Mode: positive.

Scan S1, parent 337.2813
(72.0446,2%);(84.0812,7%) <C5H10N+>;(86.0971,11%) <C5H12N+>;(113.0599,2%);(119.0853,2%);(123.0805,6%) <C8H11O+>;(131.0490,2%);(168.9810,6%);(170.0963,37%);(171.0995,21%);(174.0906,20%);(175.0945,8%);(180.1356,100%) <C9H19NNaO+>;(181.1388,4%);(186.0916,2%);(187.0950,2%);(202.0857,3%);(203.0895,2%);(234.0570,8%);(235.0614,4%);(320.1490,2%)
Best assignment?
The ion is C18H38N2NaO2+. It comes off at 16.1 min.

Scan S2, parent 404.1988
(69.0340,3%);(84.0813,3%);(86.0969,100%) <C5H12N+>;(144.0806,5%) <C10H10N+>;(146.0961,2%);(152.1066,3%);(154.1226,2%);(158.0602,2%);(168.0806,10%);(169.0884,36%) <C12H11N+•>;(170.0962,41%) <C12H12N+>;(171.1040,29%) <C12H13N+•>;(172.0755,12%) <C11H10NO+>;(172.1097,3%);(174.0912,15%) <C11H12NO+>;(186.0912,22%) <C12H12NO+>;(201.0782,11%) <C12H11NO2+•>;(202.0849,4%);(234.0580,11%) <C12H12NO2S+>;(235.0657,3%);(319.1476,2%);(404.1997,30%) <precursor>
What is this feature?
Ion C21H30N3O3S+, likely [M+H]+ of C21H29N3O3S; structure open. It comes off at 16.3 min.
Chance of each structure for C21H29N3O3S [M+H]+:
- CN(C)c1cccc2c(S(=O)(=O)NCCCCCNC(=O)C3CC3)cccc12 (in silico) (15%)
- other (85%)

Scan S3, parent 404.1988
(69.0340,3%);(84.0814,2%);(86.0969,100%) <C5H12N+>;(87.1000,2%);(144.0809,4%) <C10H10N+>;(146.0963,2%);(152.1069,3%);(154.1229,2%);(168.0805,8%);(169.0883,29%) <C12H11N+•>;(170.0962,46%) <C12H12N+>;(171.1040,29%) <C12H13N+•>;(172.0754,9%) <C11H10NO+>;(172.1106,3%);(174.0911,18%) <C11H12NO+>;(186.0911,17%) <C12H12NO+>;(201.0782,7%);(202.0854,4%);(234.0580,10%) <C12H12NO2S+>;(235.0656,3%);(325.2133,2%);(404.1993,29%) <precursor>
Best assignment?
Ion C21H30N3O3S+, likely [M+H]+ of C21H29N3O3S; structure open. It comes off at 16.3 min.
Chance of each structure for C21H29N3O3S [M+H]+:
- CN(C)c1cccc2c(S(=O)(=O)NCCCCCNC(=O)C3CC3)cccc12 (in silico) (15%)
- other (85%)

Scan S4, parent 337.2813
(72.0447,1%);(84.0812,6%) <C5H10N+>;(86.0968,8%) <C5H12N+>;(123.0804,5%) <C8H11O+>;(136.0499,2%);(158.1537,2%);(166.9858,1%);(168.9814,7%);(170.0963,35%);(171.1001,14%);(172.0759,1%);(174.0912,17%);(175.0947,9%);(180.1357,100%) <C9H19NNaO+>;(181.1383,5%);(187.0939,1%);(187.1109,2%);(202.0857,2%);(203.0882,2%);(234.0591,4%);(235.0617,2%);(320.1491,5%)
What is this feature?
The ion is C18H38N2NaO2+. It comes off at 16.1 min.

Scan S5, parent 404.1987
(69.0340,2%);(84.0812,2%);(86.0969,100%) <C5H12N+>;(87.1001,2%);(144.0808,5%) <C10H10N+>;(146.0959,2%);(152.1067,3%);(154.1225,2%);(158.0599,2%);(168.0806,7%);(169.0884,28%) <C12H11N+•>;(170.0962,43%) <C12H12N+>;(171.1040,26%) <C12H13N+•>;(172.0754,9%) <C11H10NO+>;(172.1098,3%);(174.0912,16%) <C11H12NO+>;(186.0911,16%) <C12H12NO+>;(201.0781,9%);(202.0851,4%);(234.0578,9%);(319.1475,2%);(404.1996,26%) <precursor>
What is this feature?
Ion C21H30N3O3S+, likely [M+H]+ of C21H29N3O3S; structure open. It comes off at 16.3 min.
Chance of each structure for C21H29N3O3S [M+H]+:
- CN(C)c1cccc2c(S(=O)(=O)NCCCCCNC(=O)C3CC3)cccc12 (in silico) (15%)
- other (85%)

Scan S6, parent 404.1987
(69.0341,3%);(84.0814,3%);(86.0969,100%) <C5H12N+>;(87.1003,3%);(131.0489,2%);(144.0808,2%);(146.0962,3%);(152.1068,2%);(154.1222,2%);(168.0806,7%);(169.0885,18%) <C12H11N+•>;(170.0962,58%) <C12H12N+>;(171.1040,24%) <C12H13N+•>;(172.0755,5%) <C11H10NO+>;(172.1095,2%);(174.0912,22%) <C11H12NO+>;(186.0912,16%) <C12H12NO+>;(201.0778,6%);(202.0862,5%) <C12H12NO2+>;(234.0577,12%);(325.2143,2%);(404.1995,9%) <precursor>
Identity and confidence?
Ion C21H30N3O3S+, likely [M+H]+ of C21H29N3O3S; structure open. It comes off at 16.4 min.
Chance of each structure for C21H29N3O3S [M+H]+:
- CN(C)c1cccc2c(S(=O)(=O)NCCCCCNC(=O)C3CC3)cccc12 (in silico) (15%)
- other (85%)

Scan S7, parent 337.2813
(84.0812,9%) <C5H10N+>;(86.0967,9%) <C5H12N+>;(123.0805,6%) <C8H11O+>;(136.0504,2%);(146.0957,3%);(168.9814,9%);(169.8922,2%);(170.0962,34%);(171.0997,23%);(172.0745,2%);(174.0911,14%);(175.0943,8%);(180.1356,100%) <C9H19NNaO+>;(181.1392,2%);(185.1337,2%);(186.0902,2%);(202.0857,2%);(234.0586,7%);(235.0601,4%);(320.1501,3%)
What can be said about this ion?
The ion is C18H38N2NaO2+. It comes off at 16.1 min.

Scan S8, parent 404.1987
(69.0342,2%);(84.0812,2%);(86.0969,100%) <C5H12N+>;(87.1002,2%);(144.0806,5%) <C10H10N+>;(146.0960,2%);(152.1069,2%);(154.1223,2%);(168.0807,7%);(169.0884,29%) <C12H11N+•>;(170.0961,42%) <C12H12N+>;(171.1041,25%) <C12H13N+•>;(172.0754,9%) <C11H10NO+>;(172.1108,3%);(174.0912,15%) <C11H12NO+>;(186.0911,16%) <C12H12NO+>;(201.0780,8%);(202.0853,3%);(234.0581,11%) <C12H12NO2S+>;(235.0640,2%);(319.1463,3%);(404.1994,30%) <precursor>
Identity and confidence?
Ion C21H30N3O3S+, likely [M+H]+ of C21H29N3O3S; structure open. It comes off at 16.3 min.
Chance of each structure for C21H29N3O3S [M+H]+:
- CN(C)c1cccc2c(S(=O)(=O)NCCCCCNC(=O)C3CC3)cccc12 (in silico) (15%)
- other (85%)

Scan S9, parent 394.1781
(72.0450,3%);(84.0812,4%);(86.0970,2%);(131.0490,4%);(146.0963,4%) <C10H12N+>;(159.0678,2%);(160.0753,2%);(170.0962,100%) <C12H12N+>;(171.1034,12%);(172.1081,2%);(174.0911,42%) <C11H12NO+>;(175.0948,3%);(184.0756,3%);(186.0911,14%) <C12H12NO+>;(187.0943,3%);(202.0860,10%) <C12H12NO2+>;(234.0580,45%) <C12H12NO2S+>;(235.0620,4%);(252.0678,2%);(323.1039,2%);(362.1529,30%) <C18H24N3O3S+ loss of CH4O>;(363.1554,3%)
What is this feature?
Ion C19H28N3O4S+, likely [M+H]+ of C19H27N3O4S; structure open. It comes off at 16.4 min.
Chance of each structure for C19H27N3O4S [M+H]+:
- COC(=O)NCCCCCNS(=O)(=O)c1cccc2c(N(C)C)cccc12 (in silico) (13%)
- other (87%)

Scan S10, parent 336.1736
(84.0812,100%) <C5H10N+>;(86.0969,24%) <C5H12N+>;(123.0804,17%) <C8H11O+>;(136.0504,26%) <C6H6N3O+>;(144.0806,19%) <C10H10N+>;(166.9857,65%);(167.9886,47%);(168.0807,31%);(168.9813,95%);(169.0883,39%) <C12H11N+•>;(169.9846,50%);(170.0961,46%) <C12H12N+>;(171.1039,16%) <C12H13N+•>;(172.0755,38%) <C11H10NO+>;(174.0911,35%) <C11H12NO+>;(180.1356,58%);(184.0755,18%) <C12H10NO+>;(186.0911,53%) <C12H12NO+>;(187.0947,16%);(201.0781,32%) <C12H11NO2+•>;(235.0657,16%) <C12H13NO2S+•>;(336.1754,19%) <precursor>
What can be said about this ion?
Dansylcadaverine, CN(C)c1cccc2c(S(=O)(=O)NCCCCCN)cccc12 or a close isomer (C17H25N3O2S, [M+H]+). It comes off at 15.9 min.
Chance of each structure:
- Dansylcadaverine, CN(C)c1cccc2c(S(=O)(=O)NCCCCCN)cccc12 as [M+H]+ (27%)
- N,N-dimethyl-5-piperidin-1-ylsulfonylnaphthalen-1-amine, CN(C)c1cccc2c(S(=O)(=O)N3CCCCC3)cccc12 as [M+NH4]+ (5%)
- other (68%)

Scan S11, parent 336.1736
(84.0812,53%) <C5H10N+>;(86.0968,37%) <C5H12N+>;(136.0504,17%) <C6H6N3O+>;(146.0963,13%) <C10H12N+>;(166.9856,27%);(167.9887,23%);(168.0806,11%);(168.9812,41%);(169.0883,18%) <C12H11N+•>;(169.9848,21%);(170.0962,94%) <C12H12N+>;(171.1036,19%);(172.0754,21%) <C11H10NO+>;(174.0911,100%) <C11H12NO+>;(180.1356,30%);(184.0755,11%) <C12H10NO+>;(186.0911,28%) <C12H12NO+>;(201.0781,11%) <C12H11NO2+•>;(202.0858,23%) <C12H12NO2+>;(234.0579,39%) <C12H12NO2S+>;(319.1471,19%) <C17H23N2O2S+ loss of NH3>;(336.1746,74%) <precursor>
Identity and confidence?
[M+H]+ of C17H25N3O2S: Dansylcadaverine, CN(C)c1cccc2c(S(=O)(=O)NCCCCCN)cccc12. It comes off at 15.9 min.
Chance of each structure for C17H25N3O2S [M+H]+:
- Dansylcadaverine, CN(C)c1cccc2c(S(=O)(=O)NCCCCCN)cccc12 (95%)
- other (5%)

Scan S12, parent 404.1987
(69.0340,3%);(72.0449,2%);(84.0812,2%);(86.0969,100%) <C5H12N+>;(87.1001,2%);(144.0806,3%);(146.0967,3%);(152.1066,2%);(168.0807,8%);(169.0884,19%) <C12H11N+•>;(170.0962,58%) <C12H12N+>;(171.1040,22%) <C12H13N+•>;(172.0755,7%) <C11H10NO+>;(172.1094,3%);(174.0911,20%) <C11H12NO+>;(184.0755,3%);(186.0913,13%) <C12H12NO+>;(201.0781,6%);(202.0860,4%) <C12H12NO2+>;(234.0578,10%);(325.2144,2%);(404.1996,10%) <precursor>
Annotation?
Ion C21H30N3O3S+, likely [M+H]+ of C21H29N3O3S; structure open. It comes off at 16.4 min.
Chance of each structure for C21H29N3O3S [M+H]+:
- CN(C)c1cccc2c(S(=O)(=O)NCCCCCNC(=O)C3CC3)cccc12 (in silico) (15%)
- other (85%)

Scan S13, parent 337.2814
(84.0812,9%) <C5H10N+>;(86.0970,14%) <C5H12N+>;(123.0803,10%) <C8H11O+>;(129.1022,3%);(157.0879,2%);(168.9812,10%);(169.0880,3%);(170.0962,52%);(171.0997,27%);(172.0753,3%);(172.1061,2%);(174.0911,18%);(175.0944,8%);(180.1357,100%) <C9H19NNaO+>;(181.1382,5%);(186.0907,3%);(187.1116,3%);(202.0863,2%);(234.0572,7%);(235.0606,7%);(280.1692,2%);(320.1498,2%)
Annotation?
The ion is C18H38N2NaO2+. It comes off at 16.2 min.

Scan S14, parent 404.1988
(69.0340,2%);(84.0812,2%);(86.0969,100%) <C5H12N+>;(144.0807,5%) <C10H10N+>;(146.0964,2%);(152.1064,3%);(154.1224,3%);(158.0599,2%);(168.0806,7%);(169.0884,27%) <C12H11N+•>;(170.0962,43%) <C12H12N+>;(171.1040,25%) <C12H13N+•>;(172.0755,9%) <C11H10NO+>;(172.1112,3%);(174.0911,17%) <C11H12NO+>;(186.0912,15%) <C12H12NO+>;(201.0784,7%);(202.0846,3%);(234.0580,10%) <C12H12NO2S+>;(235.0649,2%);(325.2145,2%);(404.1998,29%) <precursor>
What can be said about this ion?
Ion C21H30N3O3S+, likely [M+H]+ of C21H29N3O3S; structure open. It comes off at 16.3 min.
Chance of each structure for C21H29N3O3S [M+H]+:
- CN(C)c1cccc2c(S(=O)(=O)NCCCCCNC(=O)C3CC3)cccc12 (in silico) (15%)
- other (85%)

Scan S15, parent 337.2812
(84.0813,6%) <C5H10N+>;(86.0968,8%) <C5H12N+>;(92.8817,1%);(123.0803,2%);(168.9812,6%);(169.0881,1%);(170.0964,38%);(171.0997,15%);(171.1970,2%);(174.0916,14%);(175.0943,3%);(180.1356,100%) <C9H19NNaO+>;(181.1389,5%);(186.0910,2%);(202.0847,2%);(234.0571,3%);(235.0608,5%);(258.7098,2%);(320.1503,1%)
Which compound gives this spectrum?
The ion is C18H38N2NaO2+. It comes off at 16.1 min.

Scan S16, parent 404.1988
(69.0340,4%) <C4H5O+>;(69.0703,2%);(84.0812,3%);(86.0969,100%) <C5H12N+>;(87.0999,2%);(131.0493,2%);(144.0809,3%);(146.0960,3%);(152.1072,3%);(154.1220,2%);(168.0807,12%);(169.0884,23%) <C12H11N+•>;(170.0962,55%) <C12H12N+>;(171.1040,25%) <C12H13N+•>;(172.0756,7%) <C11H10NO+>;(172.1100,3%);(174.0912,22%) <C11H12NO+>;(186.0911,18%) <C12H12NO+>;(201.0782,7%);(202.0859,6%) <C12H12NO2+>;(234.0580,12%) <C12H12NO2S+>;(404.2000,12%) <precursor>
Identity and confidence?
Ion C21H30N3O3S+, likely [M+H]+ of C21H29N3O3S; structure open. It comes off at 16.3 min.
Chance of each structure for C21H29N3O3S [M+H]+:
- CN(C)c1cccc2c(S(=O)(=O)NCCCCCNC(=O)C3CC3)cccc12 (in silico) (15%)
- other (85%)

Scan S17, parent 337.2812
(56.0009,1%);(84.0810,6%) <C5H10N+>;(86.0967,7%) <C5H12N+>;(87.0996,1%);(123.0804,2%);(136.0503,2%);(158.1542,1%);(166.9861,1%);(168.9808,9%);(170.0963,41%);(171.0999,19%);(172.0752,2%);(172.1089,1%);(174.0915,18%);(175.0947,8%);(180.1357,100%) <C9H19NNaO+>;(181.1387,2%);(186.0901,2%);(202.0857,5%);(234.0578,8%);(235.0612,3%);(236.0538,1%)
Best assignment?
The ion is C18H38N2NaO2+. It comes off at 16.0 min.

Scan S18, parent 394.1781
(72.0449,2%);(84.0812,6%) <C5H10N+>;(86.0969,4%);(131.0489,3%);(146.0964,4%) <C10H12N+>;(159.0437,2%);(170.0962,100%) <C12H12N+>;(171.1033,12%);(172.1075,3%);(174.0912,37%) <C11H12NO+>;(175.0950,2%);(184.0753,2%);(186.0914,14%) <C12H12NO+>;(187.0948,3%);(202.0860,8%) <C12H12NO2+>;(220.9888,3%);(234.0580,38%) <C12H12NO2S+>;(235.0611,2%);(323.1047,5%);(324.1083,4%);(362.1528,26%);(363.1562,3%)
What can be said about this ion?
Ion C19H28N3O4S+, likely [M+H]+ of C19H27N3O4S; structure open. Likely class: Naphthalenes. It comes off at 16.4 min.
Chance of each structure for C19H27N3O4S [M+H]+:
- COC(=O)NCCCCCNS(=O)(=O)c1cccc2c(N(C)C)cccc12 (in silico) (13%)
- other (87%)

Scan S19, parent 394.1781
(72.0450,2%);(84.0813,5%) <C5H10N+>;(86.0969,3%);(131.0490,3%);(146.0962,4%) <C10H12N+>;(160.0758,3%);(170.0962,100%) <C12H12N+>;(171.1032,12%);(172.1074,3%);(174.0912,38%) <C11H12NO+>;(175.0947,2%);(184.0753,3%);(186.0911,13%) <C12H12NO+>;(187.0945,2%);(202.0859,9%) <C12H12NO2+>;(220.9900,2%);(234.0580,43%) <C12H12NO2S+>;(235.0618,3%);(323.1053,4%);(324.1077,3%);(362.1528,27%) <C18H24N3O3S+ loss of CH4O>;(363.1554,3%)
What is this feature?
Ion C19H28N3O4S+, likely [M+H]+ of C19H27N3O4S; structure open. It comes off at 16.4 min.
Chance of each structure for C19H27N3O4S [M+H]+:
- COC(=O)NCCCCCNS(=O)(=O)c1cccc2c(N(C)C)cccc12 (in silico) (13%)
- other (87%)

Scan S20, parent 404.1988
(69.0340,2%);(84.0811,3%);(86.0969,100%) <C5H12N+>;(87.1001,2%);(131.0490,2%);(144.0806,6%) <C10H10N+>;(146.0961,2%);(152.1067,3%);(154.1225,3%);(168.0807,8%);(169.0884,31%) <C12H11N+•>;(170.0962,40%) <C12H12N+>;(171.1040,27%) <C12H13N+•>;(172.0754,10%) <C11H10NO+>;(172.1093,3%);(174.0910,15%) <C11H12NO+>;(186.0912,19%) <C12H12NO+>;(201.0783,9%);(202.0847,4%);(234.0579,10%);(235.0643,2%);(404.1995,30%) <precursor>
What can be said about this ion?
Ion C21H30N3O3S+, likely [M+H]+ of C21H29N3O3S; structure open. It comes off at 16.3 min.
Chance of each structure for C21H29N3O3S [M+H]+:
- CN(C)c1cccc2c(S(=O)(=O)NCCCCCNC(=O)C3CC3)cccc12 (in silico) (15%)
- other (85%)

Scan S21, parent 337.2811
(56.0842,2%);(72.0450,2%);(84.0811,5%) <C5H10N+>;(85.8904,2%);(86.0967,12%) <C5H12N+>;(123.0802,3%);(168.9810,8%);(170.0963,42%);(170.9773,3%);(171.0998,27%);(174.0909,17%);(175.0939,10%);(180.1356,100%) <C9H19NNaO+>;(181.1389,8%);(186.0902,2%);(187.0940,2%);(202.0854,2%);(231.0921,2%);(234.0586,8%);(235.0608,8%);(276.6964,2%);(320.1480,2%)
What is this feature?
The ion is C18H38N2NaO2+. It comes off at 16.0 min.

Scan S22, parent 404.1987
(69.0341,4%) <C4H5O+>;(69.0705,2%);(84.0814,3%);(86.0969,100%) <C5H12N+>;(87.1001,3%);(131.0491,2%);(144.0806,4%);(146.0965,3%);(152.1072,2%);(168.0806,10%);(169.0883,22%) <C12H11N+•>;(170.0962,60%) <C12H12N+>;(171.1040,21%) <C12H13N+•>;(172.0756,7%) <C11H10NO+>;(172.1114,3%);(174.0912,21%) <C11H12NO+>;(184.0754,2%);(186.0912,17%) <C12H12NO+>;(201.0780,6%);(202.0857,5%) <C12H12NO2+>;(234.0581,11%) <C12H12NO2S+>;(404.1996,10%) <precursor>
Best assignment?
Ion C21H30N3O3S+, likely [M+H]+ of C21H29N3O3S; structure open. It comes off at 16.3 min.
Chance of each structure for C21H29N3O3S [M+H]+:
- CN(C)c1cccc2c(S(=O)(=O)NCCCCCNC(=O)C3CC3)cccc12 (in silico) (15%)
- other (85%)

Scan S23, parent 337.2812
(84.0812,5%) <C5H10N+>;(86.0968,12%) <C5H12N+>;(123.0802,5%) <C8H11O+>;(129.1022,2%);(131.0486,2%);(166.9853,2%);(168.9808,5%);(169.0884,1%);(170.0962,35%);(171.0998,24%);(174.0914,17%);(175.0940,7%);(180.1357,100%) <C9H19NNaO+>;(181.1386,6%);(186.0907,2%);(187.1108,2%);(202.0858,2%);(234.0578,6%);(235.0613,7%);(236.0534,2%);(319.1484,2%);(320.1519,2%)
What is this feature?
The ion is C18H38N2NaO2+. It comes off at 16.1 min.

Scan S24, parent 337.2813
(69.0702,1%);(84.0811,3%);(86.0968,12%) <C5H12N+>;(87.1003,2%);(123.0801,6%) <C8H11O+>;(157.0875,1%);(158.1529,2%);(168.9809,8%);(170.0963,42%);(171.0995,26%);(174.0912,17%);(175.0940,7%);(180.1356,100%) <C9H19NNaO+>;(181.1387,2%);(186.0906,3%);(186.8914,2%);(202.0860,3%);(203.0898,1%);(230.2616,2%);(234.0571,3%);(235.0601,2%);(320.1483,2%)
What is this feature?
The ion is C18H38N2NaO2+. It comes off at 16.1 min.

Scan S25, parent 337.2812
(84.0810,6%) <C5H10N+>;(86.0968,9%) <C5H12N+>;(123.0803,5%) <C8H11O+>;(136.0498,2%);(158.1531,1%);(166.9853,2%);(168.9808,7%);(170.0962,34%);(171.0998,24%);(174.0911,13%);(175.0941,7%);(180.1356,100%) <C9H19NNaO+>;(181.1391,3%);(186.0913,2%);(187.0945,1%);(202.0858,2%);(203.0890,2%);(234.0574,7%);(235.0615,2%);(236.0542,2%);(319.1440,2%);(320.1493,2%)
What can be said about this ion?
The ion is C18H38N2NaO2+. It comes off at 16.0 min.

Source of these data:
Source given for the study: environmental samples
Study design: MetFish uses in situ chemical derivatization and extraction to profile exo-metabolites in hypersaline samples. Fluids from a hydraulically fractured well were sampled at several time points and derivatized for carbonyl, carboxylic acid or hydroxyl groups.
Run details: method: carboxylic derivatization
Dataset: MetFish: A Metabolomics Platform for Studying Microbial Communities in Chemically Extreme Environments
